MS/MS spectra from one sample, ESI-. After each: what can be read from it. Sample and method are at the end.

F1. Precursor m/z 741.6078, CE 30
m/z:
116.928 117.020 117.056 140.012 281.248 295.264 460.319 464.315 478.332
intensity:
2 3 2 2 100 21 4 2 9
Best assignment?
Not annotated. RT 17.3 min.

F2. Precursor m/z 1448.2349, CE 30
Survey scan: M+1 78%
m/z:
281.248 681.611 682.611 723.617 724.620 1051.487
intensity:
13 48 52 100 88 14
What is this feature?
Unknown. RT 17.3 min.

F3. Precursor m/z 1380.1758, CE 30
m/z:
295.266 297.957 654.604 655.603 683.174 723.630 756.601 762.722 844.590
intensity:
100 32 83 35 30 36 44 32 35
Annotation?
Unassigned. RT 17.3 min.

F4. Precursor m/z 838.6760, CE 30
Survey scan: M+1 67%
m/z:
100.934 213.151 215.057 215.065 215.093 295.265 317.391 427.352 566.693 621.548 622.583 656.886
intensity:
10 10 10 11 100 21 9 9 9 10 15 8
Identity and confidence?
Unknown. RT 17.3 min.

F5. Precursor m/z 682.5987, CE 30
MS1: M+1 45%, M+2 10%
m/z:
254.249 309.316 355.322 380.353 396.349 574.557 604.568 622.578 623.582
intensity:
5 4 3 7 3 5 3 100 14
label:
[C16H32NO-] [C21H41O-] - [C24H46NO2-] - [C38H72NO2-] - [C39H76NO4- loss of C2H4O2] -
Best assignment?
The ion is C41H80NO6-. (p = 1.00). RT 17.3 min.

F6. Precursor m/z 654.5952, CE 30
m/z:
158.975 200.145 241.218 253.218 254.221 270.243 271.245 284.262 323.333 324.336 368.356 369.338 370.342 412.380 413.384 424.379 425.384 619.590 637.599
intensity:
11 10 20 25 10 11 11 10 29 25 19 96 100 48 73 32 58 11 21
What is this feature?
Unknown. RT 17.3 min.

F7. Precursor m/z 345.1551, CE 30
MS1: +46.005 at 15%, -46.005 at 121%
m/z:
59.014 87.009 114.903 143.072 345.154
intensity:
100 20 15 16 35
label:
[C2H3O2-] [C3H3O3-] - [C7H11O3-] [precursor]
What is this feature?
The ion is C16H25O8-. (p = 0.92). RT 17.3 min.

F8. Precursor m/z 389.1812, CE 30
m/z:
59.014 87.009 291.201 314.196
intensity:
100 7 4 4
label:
[C2H3O2-] [C3H3O3-] - -
Annotation?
The ion is C18H29O9-. (p = 0.95). RT 17.3 min.

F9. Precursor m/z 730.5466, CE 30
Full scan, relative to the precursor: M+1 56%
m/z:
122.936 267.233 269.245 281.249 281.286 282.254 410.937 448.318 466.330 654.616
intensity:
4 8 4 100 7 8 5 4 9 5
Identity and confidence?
No annotation. RT 17.3 min.

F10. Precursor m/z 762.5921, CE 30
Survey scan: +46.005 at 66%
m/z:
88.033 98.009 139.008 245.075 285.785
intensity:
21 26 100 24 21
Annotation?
Not annotated. RT 17.3 min.

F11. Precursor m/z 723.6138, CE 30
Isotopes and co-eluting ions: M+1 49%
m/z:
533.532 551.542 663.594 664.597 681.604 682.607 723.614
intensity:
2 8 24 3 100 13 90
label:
- [C36H71O3-] [C42H79O5- loss of C2H4O2] - [C42H81O6- loss of C2H2O] - [precursor]
What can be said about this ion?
The ion is C44H83O7-. (p = 0.99). RT 17.3 min.

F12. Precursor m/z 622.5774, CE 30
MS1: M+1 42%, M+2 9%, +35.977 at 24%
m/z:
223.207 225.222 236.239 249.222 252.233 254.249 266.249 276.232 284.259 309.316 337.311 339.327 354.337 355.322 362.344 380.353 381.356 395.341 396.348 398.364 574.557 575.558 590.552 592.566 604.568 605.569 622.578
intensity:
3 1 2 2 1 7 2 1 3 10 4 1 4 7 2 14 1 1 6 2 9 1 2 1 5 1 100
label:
[C15H27O-] [C15H29O-] [C16H30N-] [C17H29O-] [C16H30NO-] [C16H32NO-] [C17H32NO-] - [C17H34NO2-] [C21H41O-] [C22H41O2-] - [C22H44NO2-] [C22H43O3-] [C24H44NO-] [C24H46NO2-] - - [C24H46NO3-] [C24H48NO3-] [C38H72NO2- loss of CH4O2] - [C38H72NO3- loss of CH4O] [C38H74NO3- loss of CH2O] [C39H74NO3- loss of H2O] - [precursor]
What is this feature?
The ion is C39H76NO4-. (p = 1.00). RT 17.3 min.

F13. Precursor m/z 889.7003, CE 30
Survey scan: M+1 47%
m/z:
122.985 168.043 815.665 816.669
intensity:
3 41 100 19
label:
- [C4H11NO4P-] [C46H92N2O7P- loss of C3H6O2] -
What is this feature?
Lipid SM 42:1;O3 (C47H95N2O7P, [M+CH3COO]-); chains and positions are not fixed. (p = 0.96). RT 17.3 min.

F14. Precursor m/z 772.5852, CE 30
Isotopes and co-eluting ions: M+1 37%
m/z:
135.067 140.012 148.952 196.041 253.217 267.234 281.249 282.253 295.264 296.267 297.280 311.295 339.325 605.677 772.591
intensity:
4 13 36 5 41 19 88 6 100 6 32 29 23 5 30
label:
[C5H11O4-] [C2H7NO4P-] [C2NO5P-•] - [C16H29O2-] - [C18H33O2-] - [C19H35O2-] - [C19H37O2-] [C20H39O2-] - - [precursor]
What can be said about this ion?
[M-H]- of PE 38:1, C43H84NO8P (rule-based lipid annotation). RT 17.3 min.

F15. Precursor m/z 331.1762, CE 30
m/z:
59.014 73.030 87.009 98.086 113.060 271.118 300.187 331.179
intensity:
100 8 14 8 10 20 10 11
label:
[C2H3O2-] [C3H5O2-] [C3H3O3-] - [C6H9O2-] [C13H19O6- loss of C3H8O] - [precursor]
What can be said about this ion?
The ion is C16H27O7-. (p = 0.98). RT 17.3 min.

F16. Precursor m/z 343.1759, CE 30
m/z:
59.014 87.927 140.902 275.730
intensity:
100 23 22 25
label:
[C2H3O2-] - - -
What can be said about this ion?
The ion is C17H27O7-. (p = 0.93). RT 17.3 min.

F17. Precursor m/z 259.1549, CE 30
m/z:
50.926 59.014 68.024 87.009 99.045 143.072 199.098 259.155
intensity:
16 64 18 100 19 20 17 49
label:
- [C2H3O2-] - [C3H3O3-] [C5H7O2-] [C7H11O3-] [C10H15O4- loss of C3H8O] [precursor]
What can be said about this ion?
The ion is C13H23O5-. (p = 1.00). RT 17.3 min.

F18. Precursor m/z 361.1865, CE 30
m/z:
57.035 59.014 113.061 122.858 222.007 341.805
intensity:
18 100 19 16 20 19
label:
[C3H5O-] [C2H3O2-] [C6H9O2-] - - -
Identity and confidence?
The ion is C17H29O8-. (p = 0.99). RT 17.3 min.

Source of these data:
Source: Caenorhabditis elegans
Mass spectrometer: Thermo Orbitrap ID-X Tribrid
Method: negative mode lipidomics, C18
Material: whole worms (day 1 adults)
Medium: NGM plates with OP50, 51 mM NaCl
Genotype: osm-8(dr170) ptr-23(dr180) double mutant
Time: day 1 adult
Sample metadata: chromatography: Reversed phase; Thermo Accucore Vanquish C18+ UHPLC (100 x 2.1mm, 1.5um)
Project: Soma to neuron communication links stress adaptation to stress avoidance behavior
